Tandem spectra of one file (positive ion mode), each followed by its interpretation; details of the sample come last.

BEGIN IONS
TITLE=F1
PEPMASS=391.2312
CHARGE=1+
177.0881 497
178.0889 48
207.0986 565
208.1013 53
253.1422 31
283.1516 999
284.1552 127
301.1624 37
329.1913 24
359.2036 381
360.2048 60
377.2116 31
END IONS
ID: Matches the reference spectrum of Hexa(methoxymethyl)melamine. Formula C15H30N6O6, ion [M+H]+, structure COCN(COC)c1nc(N(COC)COC)nc(N(COC)COC)n1. (Organonitrogen compounds). Retention 236 s.
Fragment ions: 283.1516 C13H21N3O4+•; 301.1624 C11H21N6O4+ (loss of C4H10O2); 329.1913 C13H25N6O4+ (loss of C2H6O2); 359.2036 C14H27N6O5+ (loss of CH4O); 377.2116 C14H29N6O6+ (loss of CH2)

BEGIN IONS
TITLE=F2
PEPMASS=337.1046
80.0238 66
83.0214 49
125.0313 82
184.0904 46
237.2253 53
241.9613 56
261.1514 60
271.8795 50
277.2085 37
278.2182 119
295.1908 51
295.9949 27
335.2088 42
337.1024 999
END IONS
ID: No confident match or formula. Retention 320 s.

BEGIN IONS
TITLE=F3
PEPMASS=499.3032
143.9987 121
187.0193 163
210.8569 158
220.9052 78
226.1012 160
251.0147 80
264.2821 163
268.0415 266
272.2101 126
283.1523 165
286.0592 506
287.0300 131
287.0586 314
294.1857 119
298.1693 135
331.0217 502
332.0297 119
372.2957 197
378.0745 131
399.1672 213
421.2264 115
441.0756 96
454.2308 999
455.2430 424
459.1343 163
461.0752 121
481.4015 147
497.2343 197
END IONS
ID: Unknown. Retention 366 s.

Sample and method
Organism or sample type: Homo sapiens
MS platform: maXis
Study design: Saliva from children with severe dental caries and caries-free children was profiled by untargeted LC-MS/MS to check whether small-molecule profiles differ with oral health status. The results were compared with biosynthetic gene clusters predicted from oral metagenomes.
Material: saliva
Method: C18 reverse phase, ESI positive, maXis
Dentition stage: Mixed
Extract: methanol-water (4:1)
Clinical group: severe dental caries
Title: Children Saliva
